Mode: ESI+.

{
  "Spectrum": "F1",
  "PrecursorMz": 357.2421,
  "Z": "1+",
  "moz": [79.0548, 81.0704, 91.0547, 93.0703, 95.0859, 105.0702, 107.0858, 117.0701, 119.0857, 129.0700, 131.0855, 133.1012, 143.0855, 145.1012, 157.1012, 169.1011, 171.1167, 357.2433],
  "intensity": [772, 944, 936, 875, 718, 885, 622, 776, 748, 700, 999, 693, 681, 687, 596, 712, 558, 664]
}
Ion formula C23H33O3+; adduct and structure open. (p = 1.00). Retention 10.4 min.
Peak formulas, by exact mass: 79.0548 C6H7+; 81.0704 C6H9+; 91.0547 C7H7+; 93.0703 C7H9+; 95.0859 C7H11+; 105.0702 C8H9+; 107.0858 C8H11+; 117.0701 C9H9+; 119.0857 C9H11+; 129.0700 C10H9+; 131.0855 C10H11+; 133.1012 C10H13+; 143.0855 C11H11+; 145.1012 C11H13+; 157.1012 C12H13+; 169.1011 C13H13+; 171.1167 C13H15+; 357.2433 C23H33O3+ precursor

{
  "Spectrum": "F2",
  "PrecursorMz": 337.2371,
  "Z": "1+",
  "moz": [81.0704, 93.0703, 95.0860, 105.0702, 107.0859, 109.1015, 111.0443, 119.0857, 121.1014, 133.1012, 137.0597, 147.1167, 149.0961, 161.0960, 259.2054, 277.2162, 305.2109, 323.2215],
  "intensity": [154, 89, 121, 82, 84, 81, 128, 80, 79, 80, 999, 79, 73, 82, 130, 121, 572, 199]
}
Ion formula C20H33O4+; adduct and structure open. (p = 1.00). Retention 10.4 min.
Peak formulas, by exact mass: 81.0704 C6H9+; 93.0703 C7H9+; 95.0860 C7H11+; 105.0702 C8H9+; 107.0859 C8H11+; 109.1015 C8H13+; 111.0443 C6H7O2+; 119.0857 C9H11+; 121.1014 C9H13+; 133.1012 C10H13+; 137.0597 C8H9O2+; 147.1167 C11H15+; 149.0961 C10H13O+; 161.0960 C11H13O+; 259.2054 C18H27O+ loss of C2H6O3; 277.2162 C18H29O2+ loss of C2H4O2; 305.2109 C19H29O3+ loss of CH4O; 323.2215 C19H31O4+ loss of CH2

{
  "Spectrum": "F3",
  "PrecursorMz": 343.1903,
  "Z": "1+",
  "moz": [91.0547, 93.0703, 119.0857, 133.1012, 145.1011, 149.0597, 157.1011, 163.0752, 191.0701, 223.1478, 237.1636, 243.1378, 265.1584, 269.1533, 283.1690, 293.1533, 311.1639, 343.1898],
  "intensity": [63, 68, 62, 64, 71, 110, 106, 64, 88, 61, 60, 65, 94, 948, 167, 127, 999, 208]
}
Ion formula C21H27O4+; adduct and structure open. (p = 1.00). Retention 10.5 min.
Peak formulas, by exact mass: 91.0547 C7H7+; 93.0703 C7H9+; 119.0857 C9H11+; 133.1012 C10H13+; 145.1011 C11H13+; 149.0597 C9H9O2+; 157.1011 C12H13+; 163.0752 C10H11O2+; 191.0701 C11H11O3+; 223.1478 C17H19+; 237.1636 C18H21+; 243.1378 C16H19O2+; 265.1584 C19H21O+ loss of C2H6O3; 269.1533 C18H21O2+ loss of C3H6O2; 283.1690 C19H23O2+ loss of C2H4O2; 293.1533 C20H21O2+ loss of CH6O2; 311.1639 C20H23O3+ loss of CH4O; 343.1898 C21H27O4+ precursor

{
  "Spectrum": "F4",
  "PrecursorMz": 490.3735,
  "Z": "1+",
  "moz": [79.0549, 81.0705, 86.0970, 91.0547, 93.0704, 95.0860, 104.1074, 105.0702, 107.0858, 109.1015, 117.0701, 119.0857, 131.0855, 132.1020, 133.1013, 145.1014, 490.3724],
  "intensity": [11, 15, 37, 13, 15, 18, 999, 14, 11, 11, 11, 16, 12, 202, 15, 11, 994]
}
Ion formula C26H52NO7+; adduct and structure open. (p = 0.99). Retention 10.4 min.
Peak formulas, by exact mass: 104.1074 C5H14NO+; 132.1020 C6H14NO2+; 490.3724 C26H52NO7+ precursor

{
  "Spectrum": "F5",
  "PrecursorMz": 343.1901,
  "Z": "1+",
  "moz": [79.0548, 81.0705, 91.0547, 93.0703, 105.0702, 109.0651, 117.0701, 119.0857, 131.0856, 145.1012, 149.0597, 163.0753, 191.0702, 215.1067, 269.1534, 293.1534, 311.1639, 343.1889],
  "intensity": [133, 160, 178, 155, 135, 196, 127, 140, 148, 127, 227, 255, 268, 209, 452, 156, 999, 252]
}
Ion formula C21H27O4+; adduct and structure open. (p = 1.00). Retention 10.4 min.
Peak formulas, by exact mass: 79.0548 C6H7+; 81.0705 C6H9+; 91.0547 C7H7+; 93.0703 C7H9+; 105.0702 C8H9+; 109.0651 C7H9O+; 117.0701 C9H9+; 119.0857 C9H11+; 131.0856 C10H11+; 145.1012 C11H13+; 149.0597 C9H9O2+; 163.0753 C10H11O2+; 191.0702 C11H11O3+; 215.1067 C14H15O2+; 269.1534 C18H21O2+ loss of C3H6O2; 293.1534 C20H21O2+ loss of CH6O2; 311.1639 C20H23O3+ loss of CH4O; 343.1889 C21H27O4+ precursor

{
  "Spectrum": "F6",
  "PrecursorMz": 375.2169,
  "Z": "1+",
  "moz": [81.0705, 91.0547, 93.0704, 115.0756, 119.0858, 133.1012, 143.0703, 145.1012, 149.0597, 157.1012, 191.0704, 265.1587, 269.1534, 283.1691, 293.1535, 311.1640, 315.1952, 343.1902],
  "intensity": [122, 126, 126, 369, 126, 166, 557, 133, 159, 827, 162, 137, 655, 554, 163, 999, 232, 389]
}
Ion formula C22H31O5+; adduct and structure open. (p = 0.99). Retention 10.5 min.
Peak formulas, by exact mass: 81.0705 C6H9+; 91.0547 C7H7+; 93.0704 C7H9+; 115.0756 C6H11O2+; 119.0858 C9H11+; 133.1012 C10H13+; 143.0703 C7H11O3+; 145.1012 C11H13+; 149.0597 C9H9O2+; 157.1012 C12H13+; 191.0704 C11H11O3+; 265.1587 C19H21O+; 269.1534 C18H21O2+; 283.1691 C19H23O2+ loss of C3H8O3; 293.1535 C20H21O2+ loss of C2H10O3; 311.1640 C20H23O3+ loss of C2H8O2; 315.1952 C20H27O3+ loss of C2H4O2; 343.1902 C21H27O4+ loss of CH4O

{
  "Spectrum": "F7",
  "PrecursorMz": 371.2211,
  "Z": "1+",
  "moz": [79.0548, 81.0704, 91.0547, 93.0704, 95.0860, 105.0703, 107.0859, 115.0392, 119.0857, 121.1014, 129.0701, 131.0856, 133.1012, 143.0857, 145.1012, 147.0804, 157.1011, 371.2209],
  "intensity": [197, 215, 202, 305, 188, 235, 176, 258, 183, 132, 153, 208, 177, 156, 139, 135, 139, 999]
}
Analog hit: Bufarenogin | CC12CCC(O)CC1CCC1C2C(=O)C(O)C2(C)C(c3ccc(=O)oc3)CCC12O | [M+H]+ | delta -46.0055 | -CH2O2. Formula C23H30O4, [M+H]+. The formula is firmer than the structure. Retention 10.4 min.
Peak formulas, by exact mass: 79.0548 C6H7+; 81.0704 C6H9+; 91.0547 C7H7+; 93.0704 C7H9+; 95.0860 C7H11+; 105.0703 C8H9+; 107.0859 C8H11+; 119.0857 C9H11+; 121.1014 C9H13+; 129.0701 C10H9+; 131.0856 C10H11+; 133.1012 C10H13+; 143.0857 C11H11+; 145.1012 C11H13+; 147.0804 C10H11O+; 157.1011 C12H13+; 371.2209 C23H31O4+ precursor

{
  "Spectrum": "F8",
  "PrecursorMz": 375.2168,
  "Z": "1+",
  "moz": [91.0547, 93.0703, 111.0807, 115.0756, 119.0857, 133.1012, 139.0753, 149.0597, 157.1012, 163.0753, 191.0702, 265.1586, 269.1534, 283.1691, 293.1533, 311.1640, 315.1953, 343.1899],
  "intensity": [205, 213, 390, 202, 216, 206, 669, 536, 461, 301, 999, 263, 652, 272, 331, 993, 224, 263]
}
Ion formula C22H31O5+; adduct and structure open. (p = 0.99). Retention 10.4 min.
Peak formulas, by exact mass: 91.0547 C7H7+; 93.0703 C7H9+; 111.0807 C7H11O+; 115.0756 C6H11O2+; 119.0857 C9H11+; 133.1012 C10H13+; 139.0753 C8H11O2+; 149.0597 C9H9O2+; 157.1012 C12H13+; 163.0753 C10H11O2+; 191.0702 C11H11O3+; 265.1586 C19H21O+; 269.1534 C18H21O2+; 283.1691 C19H23O2+ loss of C3H8O3; 293.1533 C20H21O2+ loss of C2H10O3; 311.1640 C20H23O3+ loss of C2H8O2; 315.1953 C20H27O3+ loss of C2H4O2; 343.1899 C21H27O4+ loss of CH4O

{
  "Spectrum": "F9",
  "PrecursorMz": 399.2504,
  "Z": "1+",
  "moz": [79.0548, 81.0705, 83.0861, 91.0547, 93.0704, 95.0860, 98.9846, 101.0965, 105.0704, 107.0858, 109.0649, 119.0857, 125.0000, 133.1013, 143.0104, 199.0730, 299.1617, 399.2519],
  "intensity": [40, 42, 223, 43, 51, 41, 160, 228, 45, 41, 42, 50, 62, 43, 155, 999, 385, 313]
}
Level 3: C18H39O7P | [M+H]+ | Tri(butoxyethyl)phosphate or isomer | CCCCOCCOP(=O)(OCCOCCCC)OCCOCCCC. Compound class: Organic acids and derivatives / Organic phosphoric acids and derivatives. Retention 10.5 min.
Peak formulas, by exact mass: 83.0861 C6H11+; 98.9846 H4O4P+; 101.0965 C6H13O+; 125.0000 C2H6O4P+; 143.0104 C2H8O5P+; 199.0730 C6H16O5P+; 299.1617 C12H28O6P+; 399.2519 C18H40O7P+ precursor

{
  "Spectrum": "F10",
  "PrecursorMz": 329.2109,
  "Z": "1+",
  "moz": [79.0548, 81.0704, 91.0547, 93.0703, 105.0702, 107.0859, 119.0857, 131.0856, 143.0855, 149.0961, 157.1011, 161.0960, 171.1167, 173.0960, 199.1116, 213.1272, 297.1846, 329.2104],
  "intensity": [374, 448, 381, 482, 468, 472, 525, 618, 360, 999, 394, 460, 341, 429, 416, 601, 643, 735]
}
Ion formula C21H29O3+; adduct and structure open. (p = 1.00). Retention 10.5 min.
Peak formulas, by exact mass: 79.0548 C6H7+; 81.0704 C6H9+; 91.0547 C7H7+; 93.0703 C7H9+; 105.0702 C8H9+; 107.0859 C8H11+; 119.0857 C9H11+; 131.0856 C10H11+; 143.0855 C11H11+; 149.0961 C10H13O+; 157.1011 C12H13+; 161.0960 C11H13O+; 171.1167 C13H15+; 173.0960 C12H13O+; 199.1116 C14H15O+; 213.1272 C15H17O+; 297.1846 C20H25O2+ loss of CH4O; 329.2104 C21H29O3+ precursor

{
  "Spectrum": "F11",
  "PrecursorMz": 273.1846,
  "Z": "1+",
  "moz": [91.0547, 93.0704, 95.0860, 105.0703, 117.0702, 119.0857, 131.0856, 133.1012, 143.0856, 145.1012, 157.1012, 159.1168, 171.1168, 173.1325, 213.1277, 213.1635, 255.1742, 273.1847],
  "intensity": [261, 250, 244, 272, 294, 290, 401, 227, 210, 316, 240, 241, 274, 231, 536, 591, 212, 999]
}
Ion formula C18H25O2+; adduct and structure open. (p = 1.00). Retention 10.5 min.
Peak formulas, by exact mass: 91.0547 C7H7+; 93.0704 C7H9+; 95.0860 C7H11+; 105.0703 C8H9+; 117.0702 C9H9+; 119.0857 C9H11+; 131.0856 C10H11+; 133.1012 C10H13+; 143.0856 C11H11+; 145.1012 C11H13+; 157.1012 C12H13+; 159.1168 C12H15+; 171.1168 C13H15+; 173.1325 C13H17+; 213.1277 C15H17O+ loss of C3H8O; 213.1635 C16H21+ loss of C2H4O2; 255.1742 C18H23O+ loss of H2O; 273.1847 C18H25O2+ precursor

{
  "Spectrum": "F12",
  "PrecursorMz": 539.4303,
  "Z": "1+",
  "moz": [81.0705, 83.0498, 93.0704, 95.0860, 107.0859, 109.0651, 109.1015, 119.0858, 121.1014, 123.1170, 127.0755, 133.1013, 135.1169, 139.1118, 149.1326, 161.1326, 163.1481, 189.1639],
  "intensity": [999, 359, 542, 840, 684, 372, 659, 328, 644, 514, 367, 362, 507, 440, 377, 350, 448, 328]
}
Best formula C32H58O6 as [M+H]+; not identified further. Retention 10.4 min.
Peak formulas, by exact mass: 81.0705 C6H9+; 83.0498 C5H7O+; 93.0704 C7H9+; 95.0860 C7H11+; 107.0859 C8H11+; 109.0651 C7H9O+; 109.1015 C8H13+; 119.0858 C9H11+; 121.1014 C9H13+; 123.1170 C9H15+; 127.0755 C7H11O2+; 133.1013 C10H13+; 135.1169 C10H15+; 139.1118 C9H15O+; 149.1326 C11H17+; 161.1326 C12H17+; 163.1481 C12H19+; 189.1639 C14H21+

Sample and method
Study organism: Lingulodinium
Acquired on: Q Exactive
Setting: coastal pier, red tide bloom
Method: positive mode
Material: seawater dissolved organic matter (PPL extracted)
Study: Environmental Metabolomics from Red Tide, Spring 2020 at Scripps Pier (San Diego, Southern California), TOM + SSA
